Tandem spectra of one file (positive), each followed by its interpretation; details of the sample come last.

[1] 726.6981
691.658 100 C45H87O4+ loss of H2O + NH3
726.697 60 C45H92NO5+ precursor
453.430 49 C29H57O3+
313.274 36 C19H37O3+
709.678 3
611.543 3
709.506 2
425.406 2
709.653 2
667.485 1
709.711 1
ID: DG 16:0_26:0, C45H88O5, [M+NH4]+; diacylglycerol by its class-specific fragments. Eluted at 9.9 min.

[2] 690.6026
690.601 100 C43H80NO5+ precursor
673.576 52 C43H77O5+ loss of NH3
341.304 42 C21H41O3+
389.304 27 C25H41O3+
655.567 23 C43H75O4+ loss of H2O + NH3
575.505 16 C37H67O4+
604.606 13 C40H78NO2+ loss of C3H2O3
315.267 11 C22H35O+
413.267 6
264.268 5 C18H34N+
297.258 5 C22H33+
622.615 4
672.627 3
630.617 2
ID: Ion formula C43H80NO5+; adduct and structure open. Eluted at 8.4 min.

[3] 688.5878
688.589 100 C43H78NO5+ precursor
671.562 46 C43H75O5+ loss of NH3
341.306 29 C21H41O3+
387.292 19 C25H39O3+
653.553 17 C43H73O4+ loss of H2O + NH3
313.264 13
415.318 5 C27H43O3+
339.292 4
392.286 3
389.305 3 C25H41O3+
295.244 3 C22H31+
393.294 2
367.320 2 C23H43O3+
573.489 1
ID: DG 18:0_22:5, C43H74O5, [M+NH4]+; diacylglycerol by its class-specific fragments. Eluted at 8.0 min.

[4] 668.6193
633.578 100 C41H77O4+ loss of H2O + NH3
668.619 59 C41H82NO5+ precursor
553.509 31
369.337 29 C23H45O3+
339.290 27 C21H39O3+
395.348 14
313.272 11 C19H37O3+
651.593 10 C41H79O5+ loss of NH3
341.308 5
367.323 5
609.635 4
59.062 3
551.502 3
423.389 2
ID: Ion formula C41H82NO5+; adduct and structure open. Eluted at 8.9 min.

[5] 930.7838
930.782 100 C57H104NO8+ precursor
631.493 71 C39H67O6+
603.532 21 C39H71O4+
913.752 10 C57H101O8+ loss of NH3
293.210 6 C18H29O3+
895.735 5 C57H99O7+ loss of H2O + NH3
879.748 2
601.513 1
613.493 1
59.063 1
ID: Best ion formula, uncertain: C57H104NO8+. Eluted at 8.9 min.

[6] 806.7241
806.724 100 C50H96NO6+ precursor
535.473 23 C34H63O4+
549.488 9 C35H65O4+
533.455 8 C34H61O4+
550.554 5 C36H72NO2+
551.500 5 C35H67O4+
547.474 5 C35H63O4+
522.521 4 C34H68NO2+
521.456 4 C33H61O4+
509.459 4 C32H61O4+
561.488 3 C36H65O4+
788.789 3
771.660 3
563.504 2 C36H67O4+
ID: Ion formula C50H96NO6+; adduct and structure open. Class: Glycerolipids. Eluted at 10.0 min.

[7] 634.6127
616.603 100 C41H78NO2+ loss of H2O
264.269 37 C18H34N+
634.616 30 C41H80NO3+ precursor
598.591 12 C41H76NO+ loss of 2 H2O
250.253 9 C17H32N+
282.280 6 C18H36NO+
252.269 3
586.592 3
268.266 2
ID: Head-group and chain ions give ceramide: Cer 18:1;O2/23:1, C41H79NO3, [M+H]+. Eluted at 8.2 min.

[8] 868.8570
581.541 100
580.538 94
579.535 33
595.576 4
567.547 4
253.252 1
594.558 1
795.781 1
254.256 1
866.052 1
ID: No annotation. Eluted at 10.8 min.

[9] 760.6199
184.073 100 C5H15NO4P+
397.368 69 C25H49O3+
369.337 41 C23H45O3+
619.604 36 C41H79O3+
281.051 35
364.261 29 C18H39NO4P+
505.104 28
283.049 27
282.052 27
506.105 25
392.293 19
431.088 19
575.503 18
343.018 15
ID: Ion formula C43H87NO7P+; adduct and structure open. Class: Glycerophospholipids. Eluted at 8.5 min.

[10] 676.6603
658.647 100 C44H84NO2+ loss of H2O
264.267 32 C18H34N+
640.633 10
608.634 6 C40H82NO2+ loss of C4H4O
282.280 4 C18H36NO+
252.268 3
628.640 2
292.298 2
578.508 1
659.593 1
ID: Cer 18:1;O2/26:1, C44H85NO3, [M+H]+; ceramide by its class-specific fragments. Eluted at 8.9 min.

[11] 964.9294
964.927 100 C61H122NO6+ precursor
691.660 42 C45H87O4+
663.629 20 C43H83O4+
579.534 17 C37H71O4+
551.503 16 C35H67O4+
607.565 1
719.691 1
ID: Lipid: TG 58:0 (C61H118O6, [M+NH4]+). Eluted at 11.8 min.

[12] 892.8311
892.827 100 C56H110NO6+ precursor
591.533 17 C38H71O4+
619.566 13 C40H75O4+
827.662 13
857.709 11
593.552 8 C38H73O4+
605.552 7 C39H73O4+
579.534 7 C37H71O4+
575.380 4
577.518 4 C37H69O4+
607.564 3 C39H75O4+
875.717 2
563.502 2 C36H67O4+
323.100 2
ID: [M+NH4]+ of TG 53:1, C56H106O6 (rule-based lipid annotation). Eluted at 10.9 min.

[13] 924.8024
924.805 100 C59H106NO6+ precursor
651.534 9 C43H71O4+
635.874 7
577.518 7 C37H69O4+
614.898 7
907.778 6 C59H103O6+ loss of NH3
603.534 5 C39H71O4+
625.521 5 C41H69O4+
551.503 5 C35H67O4+
636.873 4
922.357 4
634.868 3
613.892 3
615.898 3
ID: Ion formula C59H106NO6+; adduct and structure open. Eluted at 10.4 min.

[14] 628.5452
628.551 100 C37H74NO6+ precursor
383.313 23 C23H43O4+
411.345 21 C25H47O4+
355.286 19 C21H39O4+
523.472 18 C33H63O4+
467.408 18 C29H55O4+
439.377 8 C27H51O4+
495.440 4 C31H59O4+
327.257 4 C22H33NO+•
343.286 2 C20H39O4+
611.524 2 C37H71O6+ loss of NH3
593.545 1
264.262 1
453.359 1
ID: Best ion formula, uncertain: C37H74NO6+. Eluted at 8.3 min.

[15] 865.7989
865.803 100 C53H105N2O6+ precursor
592.540 12
566.525 11
578.520 9
577.517 6
591.536 4 C38H71O4+
565.522 4 C36H69O4+
59.063 3
552.510 1
855.735 1
564.513 1
551.503 1 C35H67O4+
563.509 1
606.566 1
ID: Formula only (level 4): C53H101NO6, [M+NH4]+. Eluted at 10.6 min.

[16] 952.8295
952.833 100 C61H110NO6+ precursor
579.535 7 C37H71O4+
647.954 7
651.538 7 C43H71O4+
935.810 7 C61H107O6+ loss of NH3
679.567 5 C45H75O4+
605.549 5 C39H73O4+
870.760 5 C55H100NO6+ loss of C6H10
646.955 4
845.539 4
648.959 3
615.901 3
631.568 2 C41H75O4+
653.561 2
ID: Ion formula C61H110NO6+; adduct and structure open. Eluted at 10.6 min.

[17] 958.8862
958.884 100 C61H116NO6+ precursor
685.614 12 C45H81O4+
659.600 10 C43H79O4+
657.582 6 C43H77O4+
687.627 5 C45H83O4+
577.518 4 C37H69O4+
941.860 4 C61H113O6+ loss of NH3
575.509 4
661.612 3 C43H81O4+
579.538 2 C37H71O4+
549.489 2 C35H65O4+
900.815 2 C58H108O6+•
603.534 1 C39H71O4+
601.526 1
ID: Ion formula C61H116NO6+; adduct and structure open. Class: Glycerolipids. Eluted at 11.1 min.

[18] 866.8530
593.587 100 C39H77O3+
866.846 94 C55H112NO5+ precursor
565.555 64 C37H73O3+
579.534 53
537.523 20
849.827 16
607.566 8
551.501 3
621.620 2
681.578 1
ID: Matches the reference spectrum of TG O-52:0: C55H108O5, ion [M+NH4]+. Only the total of carbons and double bonds is known. Eluted at 11.4 min.

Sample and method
Organism or sample type: Mus musculus
Genotype: wild type
Treatment: BSA (control)
Material: macrophages
Method: QTOF positive mode
Data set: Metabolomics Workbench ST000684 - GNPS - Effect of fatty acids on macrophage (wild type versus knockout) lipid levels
